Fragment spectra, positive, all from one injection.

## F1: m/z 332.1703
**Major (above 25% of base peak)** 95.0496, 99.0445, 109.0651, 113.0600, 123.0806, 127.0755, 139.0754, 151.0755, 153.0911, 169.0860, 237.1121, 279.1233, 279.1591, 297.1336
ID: Ion C15H26NO7+, likely [M+NH4]+ of C15H22O7; structure open. Eluted at 5.0 min.
Fragment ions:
95.0496 C6H7O+
99.0445 C5H7O2+
109.0651 C7H9O+
113.0600 C6H9O2+
127.0755 C7H11O2+
139.0754 C8H11O2+
151.0755 C9H11O2+
153.0911 C9H13O2+
169.0860 C9H13O3+
237.1121 C13H17O4+ (C2H9NO3 lost)
279.1233 C15H19O5+ (2 H2O + NH3 lost)
297.1336 C15H21O6+ (H2O + NH3 lost)

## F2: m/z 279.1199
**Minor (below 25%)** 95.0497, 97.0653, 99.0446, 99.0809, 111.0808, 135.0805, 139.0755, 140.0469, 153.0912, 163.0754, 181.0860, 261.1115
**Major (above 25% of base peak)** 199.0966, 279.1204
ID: Ion C13H20NaO5+, likely [M+Na]+ of C13H20O5; structure open. Eluted at 5.2 min.
Fragment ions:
95.0497 C6H7O+
97.0653 C6H9O+
99.0446 C5H7O2+
99.0809 C6H11O+
111.0808 C7H11O+
139.0755 C8H11O2+
140.0469 C7H8O3+•
153.0912 C9H13O2+
163.0754 C10H11O2+
181.0860 C10H13O3+ (C3H7NaO2 lost)
199.0966 C10H15O4+ (C3H5NaO lost)
279.1204 precursor

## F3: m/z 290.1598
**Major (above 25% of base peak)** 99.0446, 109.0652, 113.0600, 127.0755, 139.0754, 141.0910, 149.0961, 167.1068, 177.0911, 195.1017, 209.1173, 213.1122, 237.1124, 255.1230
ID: The ion is C13H24NO6+. Eluted at 5.2 min.
Fragment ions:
99.0446 C5H7O2+
109.0652 C7H9O+
113.0600 C6H9O2+
127.0755 C7H11O2+
139.0754 C8H11O2+
141.0910 C8H13O2+
149.0961 C10H13O+
167.1068 C10H15O2+
177.0911 C11H13O2+
195.1017 C11H15O3+ (C2H9NO3 lost)
209.1173 C12H17O3+ (CH7NO3 lost)
213.1122 C11H17O4+ (C2H7NO2 lost)
237.1124 C13H17O4+ (2 H2O + NH3 lost)
255.1230 C13H19O5+ (H2O + NH3 lost)

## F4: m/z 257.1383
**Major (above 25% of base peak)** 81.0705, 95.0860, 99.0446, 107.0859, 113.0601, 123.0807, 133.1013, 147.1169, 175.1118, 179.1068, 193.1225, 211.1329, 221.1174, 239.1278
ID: The ion is C13H21O5+. Eluted at 5.4 min.
Fragment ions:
81.0705 C6H9+
95.0860 C7H11+
99.0446 C5H7O2+
107.0859 C8H11+
113.0601 C6H9O2+
133.1013 C10H13+
147.1169 C11H15+
175.1118 C12H15O+ (CH6O4 lost)
179.1068 C11H15O2+ (C2H6O3 lost)
193.1225 C12H17O2+ (CH2O2 + H2O lost)
211.1329 C12H19O3+ (CH2O2 lost)
221.1174 C13H17O3+ (2 H2O lost)
239.1278 C13H19O4+ (H2O lost)

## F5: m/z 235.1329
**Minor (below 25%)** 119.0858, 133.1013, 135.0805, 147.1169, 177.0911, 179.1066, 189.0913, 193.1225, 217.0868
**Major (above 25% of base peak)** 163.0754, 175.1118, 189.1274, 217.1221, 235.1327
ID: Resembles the [M+H-2H2O]+ spectrum of Dihydroartemisinin (CC1CCC2C(C)C(O)OC3OC4(C)CCC1C32OO4, m/z 249.1485); the precursor differs by -CH2. That gives C14H19O3+. The link is tentative. Eluted at 5.4 min.
Fragment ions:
119.0858 C9H11+
133.1013 C10H13+
147.1169 C11H15+ (C3H4O3 lost)
175.1118 C12H15O+ (C2H4O2 lost)
177.0911 C11H13O2+ (C3H6O lost)
179.1066 C11H15O2+ (C3H4O lost)
189.1274 C13H17O+ (CH2O2 lost)
217.1221 C14H17O2+ (H2O lost)
235.1327 precursor

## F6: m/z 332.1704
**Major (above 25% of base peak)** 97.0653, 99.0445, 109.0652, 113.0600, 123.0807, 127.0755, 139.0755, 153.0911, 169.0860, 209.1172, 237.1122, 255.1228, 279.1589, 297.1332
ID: Ion C15H26NO7+, likely [M+NH4]+ of C15H22O7; structure open. Eluted at 5.5 min.
Fragment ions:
97.0653 C6H9O+
99.0445 C5H7O2+
109.0652 C7H9O+
113.0600 C6H9O2+
127.0755 C7H11O2+
139.0755 C8H11O2+
153.0911 C9H13O2+
169.0860 C9H13O3+
209.1172 C12H17O3+
237.1122 C13H17O4+ (C2H9NO3 lost)
255.1228 C13H19O5+ (C2H7NO2 lost)
297.1332 C15H21O6+ (H2O + NH3 lost)

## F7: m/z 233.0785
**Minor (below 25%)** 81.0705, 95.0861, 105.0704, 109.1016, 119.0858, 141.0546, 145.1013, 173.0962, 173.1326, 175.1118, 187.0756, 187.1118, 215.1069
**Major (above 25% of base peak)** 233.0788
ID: The ion is C11H14NaO4+. Another ion of the same compound would help confirm this. Eluted at 5.7 min.
Fragment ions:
81.0705 C6H9+
95.0861 C7H11+
105.0704 C8H9+
109.1016 C8H13+
119.0858 C9H11+
141.0546 C7H9O3+ (C4H5NaO lost)
233.0788 precursor

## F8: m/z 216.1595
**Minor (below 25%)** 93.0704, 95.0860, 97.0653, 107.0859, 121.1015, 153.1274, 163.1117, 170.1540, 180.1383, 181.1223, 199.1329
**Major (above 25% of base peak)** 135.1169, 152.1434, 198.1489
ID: Ion C11H22NO3+, likely [M+H]+ of C11H21NO3; structure open. Eluted at 5.7 min.
Structure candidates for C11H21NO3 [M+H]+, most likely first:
11-amino-11-oxoundecanoic acid, NC(=O)CCCCCCCCCC(=O)O (in silico), p=0.19
11-amino-2-oxoundecanoic acid, NCCCCCCCCCC(=O)C(=O)O, p=0.03
other, p=0.78
Fragment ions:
93.0704 C7H9+
95.0860 C7H11+
97.0653 C6H9O+
107.0859 C8H11+
135.1169 C10H15+ (CH7NO3 lost)
152.1434 C10H18N+ (CH2O2 + H2O lost)
153.1274 C10H17O+ (CH5NO2 lost)
163.1117 C11H15O+ (2 H2O + NH3 lost)
170.1540 C10H20NO+ (CH2O2 lost)
180.1383 C11H18NO+ (2 H2O lost)
181.1223 C11H17O2+ (H2O + NH3 lost)
198.1489 C11H20NO2+ (H2O lost)
199.1329 C11H19O3+ (NH3 lost)

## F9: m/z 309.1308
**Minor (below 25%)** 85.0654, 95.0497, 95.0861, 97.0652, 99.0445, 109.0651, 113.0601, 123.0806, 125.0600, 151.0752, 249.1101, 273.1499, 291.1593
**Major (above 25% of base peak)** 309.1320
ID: The ion is C14H22NaO6+. Another ion of the same compound would help confirm this. Eluted at 6.0 min.
Fragment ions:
85.0654 C5H9O+
95.0497 C6H7O+
95.0861 C7H11+
97.0652 C6H9O+
99.0445 C5H7O2+
109.0651 C7H9O+
113.0601 C6H9O2+
125.0600 C7H9O2+
151.0752 C9H11O2+
249.1101 C12H18NaO4+ (C2H4O2 lost)
309.1320 precursor

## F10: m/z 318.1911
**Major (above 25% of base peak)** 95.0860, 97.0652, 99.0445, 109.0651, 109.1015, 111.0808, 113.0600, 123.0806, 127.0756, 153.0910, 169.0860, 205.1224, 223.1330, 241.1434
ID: Ion C15H28NO6+, likely [M+NH4]+ of C15H24O6; structure open. Eluted at 6.4 min.
Fragment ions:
95.0860 C7H11+
97.0652 C6H9O+
99.0445 C5H7O2+
109.0651 C7H9O+
109.1015 C8H13+
111.0808 C7H11O+
113.0600 C6H9O2+
127.0756 C7H11O2+
153.0910 C9H13O2+
169.0860 C9H13O3+
205.1224 C13H17O2+
223.1330 C13H19O3+ (C2H9NO3 lost)
241.1434 C13H21O4+ (C2H7NO2 lost)

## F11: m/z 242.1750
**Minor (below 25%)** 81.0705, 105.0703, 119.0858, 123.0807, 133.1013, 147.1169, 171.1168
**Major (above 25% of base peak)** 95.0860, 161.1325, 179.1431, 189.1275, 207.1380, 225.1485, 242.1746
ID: The ion is C13H24NO3+. Eluted at 6.4 min.
Fragment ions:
81.0705 C6H9+
95.0860 C7H11+
105.0703 C8H9+
119.0858 C9H11+
133.1013 C10H13+
147.1169 C11H15+ (C2H9NO3 lost)
161.1325 C12H17+ (CH7NO3 lost)
171.1168 C13H15+ (H9NO3 lost)
179.1431 C12H19O+ (CH5NO2 lost)
189.1275 C13H17O+ (2 H2O + NH3 lost)
207.1380 C13H19O2+ (H2O + NH3 lost)
225.1485 C13H21O3+ (NH3 lost)
242.1746 precursor

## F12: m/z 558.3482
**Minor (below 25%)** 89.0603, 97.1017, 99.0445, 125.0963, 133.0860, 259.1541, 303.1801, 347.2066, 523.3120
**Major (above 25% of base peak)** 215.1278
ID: Ion C25H52NO12+, likely [M+NH4]+ of C25H48O12; structure open. Eluted at 6.6 min.
Structure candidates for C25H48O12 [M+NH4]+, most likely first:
O=C(O)CCCCCCCC(=O)OCCOCCOCCOCCOCCOCCOCCOCCO (in silico), p=0.13
O=C(CCCCCCCC(=O)OCCOCCOCCOCCO)OCCOCCOCCOCCO (in silico), p=0.09
other, p=0.78
Fragment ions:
89.0603 C4H9O2+
97.1017 C7H13+
125.0963 C8H13O+
133.0860 C6H13O3+
215.1278 C11H19O4+
259.1541 C13H23O5+
303.1801 C15H27O6+
523.3120 C25H47O11+ (H2O + NH3 lost)

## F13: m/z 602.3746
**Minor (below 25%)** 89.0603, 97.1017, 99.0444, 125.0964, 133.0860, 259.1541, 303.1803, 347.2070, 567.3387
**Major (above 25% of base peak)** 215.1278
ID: Ion C27H56NO13+, likely [M+NH4]+ of C27H52O13; structure open. Eluted at 6.7 min.
Structure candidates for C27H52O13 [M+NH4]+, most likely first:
O=C(O)CCCCCCCC(=O)OCCOCCOCCOCCOCCOCCOCCOCCOCCO (in silico), p=0.15
O=C(CCCCCCCC(=O)OCCOCCOCCOCCOCCO)OCCOCCOCCOCCO (in silico), p=0.07
other, p=0.78
Fragment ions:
89.0603 C4H9O2+
97.1017 C7H13+
125.0964 C8H13O+
133.0860 C6H13O3+
215.1278 C11H19O4+
259.1541 C13H23O5+
303.1803 C15H27O6+
567.3387 C27H51O12+ (H2O + NH3 lost)

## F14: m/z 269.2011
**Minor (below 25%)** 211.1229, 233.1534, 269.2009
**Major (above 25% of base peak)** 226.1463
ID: Ion C18H25N2+, likely [M+H]+ of C18H24N2; structure open. Eluted at 6.8 min.
Structure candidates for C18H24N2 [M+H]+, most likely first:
4-N-phenyl-1-N,4-N-di(propan-2-yl)benzene-1,4-diamine, CC(C)Nc1ccc(N(c2ccccc2)C(C)C)cc1, p=0.22
N-propan-2-yl-4-[4-(propan-2-ylamino)phenyl]aniline, CC(C)Nc1ccc(-c2ccc(NC(C)C)cc2)cc1, p=0.03
other, p=0.75
Fragment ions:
211.1229 C14H15N2+ (C4H10 lost)
226.1463 C15H18N2+•
269.2009 precursor

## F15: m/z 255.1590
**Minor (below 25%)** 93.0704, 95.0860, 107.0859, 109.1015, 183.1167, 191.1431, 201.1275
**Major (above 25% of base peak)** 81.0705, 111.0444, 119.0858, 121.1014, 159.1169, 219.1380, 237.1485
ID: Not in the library, but it fragments like 7-methylidene-10-oxo-4-propan-2-ylundec-5-enoic acid (C=C(C=CC(CCC(=O)O)C(C)C)CCC(C)=O) offset by +1.9793 = +O -CH2. Formula C14H22O4, [M+H]+. The scaffold is a hypothesis. Eluted at 6.8 min.
Fragment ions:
81.0705 C6H9+
93.0704 C7H9+
95.0860 C7H11+
107.0859 C8H11+
109.1015 C8H13+
111.0444 C6H7O2+
119.0858 C9H11+
159.1169 C12H15+ (C2H8O4 lost)
191.1431 C13H19O+ (CH2O2 + H2O lost)
201.1275 C14H17O+ (3 H2O lost)
219.1380 C14H19O2+ (2 H2O lost)
237.1485 C14H21O3+ (H2O lost)

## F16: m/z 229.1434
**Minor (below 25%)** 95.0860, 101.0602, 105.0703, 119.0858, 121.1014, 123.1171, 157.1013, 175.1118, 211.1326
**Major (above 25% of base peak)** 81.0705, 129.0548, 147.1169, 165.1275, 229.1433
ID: [M+H]+ of C12H20O4. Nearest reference: FA 12:2;O2; the fit is partial. Eluted at 6.8 min.
Fragment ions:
81.0705 C6H9+
95.0860 C7H11+
101.0602 C5H9O2+
105.0703 C8H9+
119.0858 C9H11+
123.1171 C9H15+
147.1169 C11H15+ (CH6O4 lost)
157.1013 C12H13+ (H8O4 lost)
165.1275 C11H17O+ (CH2O2 + H2O lost)
175.1118 C12H15O+ (3 H2O lost)
229.1433 precursor

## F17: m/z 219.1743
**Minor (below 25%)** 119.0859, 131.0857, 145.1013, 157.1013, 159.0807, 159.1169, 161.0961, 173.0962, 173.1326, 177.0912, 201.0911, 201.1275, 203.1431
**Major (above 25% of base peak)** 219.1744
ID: The ion is C15H23O+. Eluted at 6.9 min.
Fragment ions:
119.0859 C9H11+
131.0857 C10H11+ (C5H12O lost)
145.1013 C11H13+ (C4H10O lost)
157.1013 C12H13+ (C3H10O lost)
159.1169 C12H15+ (C3H8O lost)
161.0961 C11H13O+ (C4H10 lost)
173.1326 C13H17+ (C2H6O lost)
203.1431 C14H19O+ (CH4 lost)
219.1744 precursor

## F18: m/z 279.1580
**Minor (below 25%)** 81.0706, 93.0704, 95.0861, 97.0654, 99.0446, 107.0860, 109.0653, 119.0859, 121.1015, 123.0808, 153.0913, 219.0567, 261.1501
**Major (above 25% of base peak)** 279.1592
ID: Formula C16H22O4 ([M+H]+), rings plus double bonds: 6. No structure assigned. Eluted at 7.2 min.
Fragment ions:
81.0706 C6H9+
93.0704 C7H9+
95.0861 C7H11+
97.0654 C6H9O+
99.0446 C5H7O2+
107.0860 C8H11+
109.0653 C7H9O+
119.0859 C9H11+
153.0913 C9H13O2+
261.1501 C16H21O3+ (H2O lost)
279.1592 precursor

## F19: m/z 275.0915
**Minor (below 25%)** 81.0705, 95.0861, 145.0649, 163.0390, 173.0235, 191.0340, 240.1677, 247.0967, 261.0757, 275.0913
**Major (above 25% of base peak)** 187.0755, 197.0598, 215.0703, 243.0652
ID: The ion is C15H15O5+. Eluted at 7.5 min.
Fragment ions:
145.0649 C10H9O+
163.0390 C9H7O3+
187.0755 C12H11O2+ (C3H4O3 lost)
191.0340 C10H7O4+ (C5H8O lost)
197.0598 C13H9O2+ (C2H6O3 lost)
215.0703 C13H11O3+ (C2H4O2 lost)
243.0652 C14H11O4+ (CH4O lost)
247.0967 C14H15O4+ (CO lost)
275.0913 precursor

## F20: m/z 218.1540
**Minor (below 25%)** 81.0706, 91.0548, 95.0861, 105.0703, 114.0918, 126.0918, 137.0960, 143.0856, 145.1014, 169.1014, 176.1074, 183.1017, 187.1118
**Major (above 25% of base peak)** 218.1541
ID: The ion is C14H20NO+. Eluted at 7.6 min.
Fragment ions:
81.0706 C6H9+
91.0548 C7H7+
95.0861 C7H11+
105.0703 C8H9+
114.0918 C6H12NO+
126.0918 C7H12NO+ (C7H8 lost)
137.0960 C9H13O+ (C5H7N lost)
143.0856 C11H11+ (C3H9NO lost)
145.1014 C11H13+ (C3H7NO lost)
169.1014 C13H13+ (CH7NO lost)
176.1074 C11H14NO+ (C3H6 lost)
187.1118 C13H15O+ (CH5N lost)
218.1541 precursor

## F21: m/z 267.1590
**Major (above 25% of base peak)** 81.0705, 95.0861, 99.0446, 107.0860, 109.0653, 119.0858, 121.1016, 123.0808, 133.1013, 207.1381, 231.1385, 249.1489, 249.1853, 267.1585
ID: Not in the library, but it fragments like Walleminone (C=C1CC(O)C(O)C(C)C(=O)CC2C1CC2(C)C) offset by +13.9793 = +O -H2. So [M+H]+ of C15H22O4. Treat the relationship as a lead only. Eluted at 7.7 min.
Fragment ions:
81.0705 C6H9+
95.0861 C7H11+
99.0446 C5H7O2+
107.0860 C8H11+
109.0653 C7H9O+
119.0858 C9H11+
133.1013 C10H13+
231.1385 C15H19O2+ (2 H2O lost)
249.1489 C15H21O3+ (H2O lost)
267.1585 precursor

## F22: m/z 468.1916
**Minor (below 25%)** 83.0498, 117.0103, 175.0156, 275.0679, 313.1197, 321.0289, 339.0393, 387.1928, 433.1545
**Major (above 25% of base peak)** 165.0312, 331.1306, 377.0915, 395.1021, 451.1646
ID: Formula only (level 4): C24H32NO5P, [M+Na]+. Eluted at 7.8 min.
Fragment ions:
83.0498 C5H7O+
339.0393 C16H13NaO5P+
395.1021 C20H21NaO5P+ (C4H11N lost)
451.1646 C24H29NaO5P+ (NH3 lost)

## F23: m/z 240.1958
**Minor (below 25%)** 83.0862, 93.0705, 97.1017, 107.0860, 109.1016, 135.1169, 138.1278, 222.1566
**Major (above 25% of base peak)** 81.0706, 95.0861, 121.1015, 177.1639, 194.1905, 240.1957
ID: The ion is C14H26NO2+. Eluted at 8.1 min.
Structure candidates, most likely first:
14-amino-14-oxotetradecanoic acid, NC(=O)CCCCCCCCCCCCC(=O)O as [M+H-H2O]+ (in silico), p=0.11
azacyclopentadecane-2,15-dione, O=C1CCCCCCCCCCCCC(=O)N1 as [M+H]+, p=0.09
13-cyanotridecanoic acid, N#CCCCCCCCCCCCCC(=O)O as [M+H]+, p=0.05
other, p=0.75
Fragment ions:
81.0706 C6H9+
83.0862 C6H11+
93.0705 C7H9+
95.0861 C7H11+
97.1017 C7H13+
107.0860 C8H11+
109.1016 C8H13+
135.1169 C10H15+
138.1278 C9H16N+
177.1639 C13H21+ (CH5NO2 lost)
194.1905 C13H24N+ (CH2O2 lost)
240.1957 precursor

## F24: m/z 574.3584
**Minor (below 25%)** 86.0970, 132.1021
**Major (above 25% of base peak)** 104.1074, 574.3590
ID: Ion C29H52NO10+; neutral C29H51NO10, RDBE 5; structure open. Eluted at 8.1 min.
Fragment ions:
86.0970 C5H12N+
104.1074 C5H14NO+
132.1021 C6H14NO2+
574.3590 precursor

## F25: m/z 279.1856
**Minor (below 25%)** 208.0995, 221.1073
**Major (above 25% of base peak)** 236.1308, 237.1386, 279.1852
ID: Ion C19H23N2+, likely [M+H]+ of C19H22N2; structure open. Eluted at 8.2 min.
Structure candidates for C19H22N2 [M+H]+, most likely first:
CCN(c1ccc(-c2cc3ccccc3[nH]2)cc1)C(C)C (in silico), p=0.10
other, p=0.90
Fragment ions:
208.0995 C14H12N2+•
221.1073 C15H13N2+ (C4H10 lost)
236.1308 C16H16N2+•
237.1386 C16H17N2+ (C3H6 lost)
279.1852 precursor

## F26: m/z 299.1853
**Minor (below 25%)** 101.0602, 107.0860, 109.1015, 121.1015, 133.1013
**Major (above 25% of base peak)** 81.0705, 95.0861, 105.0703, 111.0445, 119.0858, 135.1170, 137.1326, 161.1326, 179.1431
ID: The ion is C16H27O5+. Eluted at 8.4 min.
Fragment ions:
81.0705 C6H9+
95.0861 C7H11+
101.0602 C5H9O2+
105.0703 C8H9+
107.0860 C8H11+
109.1015 C8H13+
111.0445 C6H7O2+
119.0858 C9H11+
133.1013 C10H13+
135.1170 C10H15+
137.1326 C10H17+
161.1326 C12H17+
179.1431 C12H19O+

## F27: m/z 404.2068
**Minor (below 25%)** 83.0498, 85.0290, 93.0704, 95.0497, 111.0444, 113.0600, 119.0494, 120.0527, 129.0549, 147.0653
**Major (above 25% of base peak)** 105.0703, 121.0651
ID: Ion C22H30NO6+, likely [M+NH4]+ of C22H26O6; structure open. Eluted at 8.5 min.
Structure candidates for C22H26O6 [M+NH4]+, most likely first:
Cc1ccc(C2OC3COC(c4ccc(C)cc4)OC3C(C(O)CO)O2)cc1, p=0.47
Cc1ccc(C2OCC(C(O)C(O)C3COC(c4ccc(C)cc4)O3)O2)cc1, p=0.09
Cc1ccccc1C1OC2COC(c3ccccc3C)OC2C(C(O)CO)O1, p=0.04
Cc1ccc(C2OCC(C3OC(c4ccc(C)cc4)OC3C(O)CO)O2)cc1, p=0.03
other, p=0.37
Fragment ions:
83.0498 C5H7O+
93.0704 C7H9+
105.0703 C8H9+
111.0444 C6H7O2+
119.0494 C8H7O+
121.0651 C8H9O+
129.0549 C6H9O3+
147.0653 C6H11O4+

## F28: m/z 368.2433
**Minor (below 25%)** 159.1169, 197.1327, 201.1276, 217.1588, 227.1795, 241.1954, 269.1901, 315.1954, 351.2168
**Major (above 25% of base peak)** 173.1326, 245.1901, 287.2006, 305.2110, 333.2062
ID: Ion C20H34NO5+, likely [M+NH4]+ of C20H30O5; structure open. Eluted at 8.5 min.
Fragment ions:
159.1169 C12H15+
173.1326 C13H17+
197.1327 C15H17+
201.1276 C14H17O+
217.1588 C15H21O+
227.1795 C17H23+
241.1954 C18H25+
245.1901 C17H25O+
269.1901 C19H25O+ (CH9NO4 lost)
287.2006 C19H27O2+ (CH7NO3 lost)
305.2110 C19H29O3+ (CH5NO2 lost)
315.1954 C20H27O3+ (2 H2O + NH3 lost)
333.2062 C20H29O4+ (H2O + NH3 lost)
351.2168 C20H31O5+ (NH3 lost)

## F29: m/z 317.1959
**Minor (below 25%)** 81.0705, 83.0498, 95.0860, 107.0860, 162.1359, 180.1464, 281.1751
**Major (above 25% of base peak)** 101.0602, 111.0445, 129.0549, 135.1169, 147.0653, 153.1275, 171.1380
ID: Ion C16H29O6+, likely [M+H]+ of C16H28O6; structure open. Eluted at 8.5 min.
Fragment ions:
81.0705 C6H9+
83.0498 C5H7O+
95.0860 C7H11+
101.0602 C5H9O2+
107.0860 C8H11+
111.0445 C6H7O2+
129.0549 C6H9O3+
135.1169 C10H15+
147.0653 C6H11O4+
153.1275 C10H17O+
171.1380 C10H19O2+
281.1751 C16H25O4+ (2 H2O lost)

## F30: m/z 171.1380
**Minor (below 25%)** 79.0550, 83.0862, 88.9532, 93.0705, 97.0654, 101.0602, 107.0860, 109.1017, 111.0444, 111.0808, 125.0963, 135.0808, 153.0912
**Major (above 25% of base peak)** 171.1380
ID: Ion C10H19O2+, likely [M+H]+ of C10H18O2; structure open. Eluted at 8.5 min.
Fragment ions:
79.0550 C6H7+ (C4H12O2 lost)
83.0862 C6H11+ (C4H8O2 lost)
93.0705 C7H9+ (C3H10O2 lost)
97.0654 C6H9O+ (C4H10O lost)
101.0602 C5H9O2+ (C5H10 lost)
107.0860 C8H11+ (C2H8O2 lost)
109.1017 C8H13+ (C2H6O2 lost)
111.0808 C7H11O+ (C3H8O lost)
125.0963 C8H13O+ (C2H6O lost)
171.1380 precursor

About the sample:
Organism listed for the study: Lingulodinium
Acquired on: Q Exactive
Study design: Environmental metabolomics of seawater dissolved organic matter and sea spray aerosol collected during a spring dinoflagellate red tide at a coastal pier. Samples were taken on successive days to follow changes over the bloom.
Material: sea spray aerosol (PPL extracted)
Setting: coastal pier, red tide bloom
Method: positive mode
Title: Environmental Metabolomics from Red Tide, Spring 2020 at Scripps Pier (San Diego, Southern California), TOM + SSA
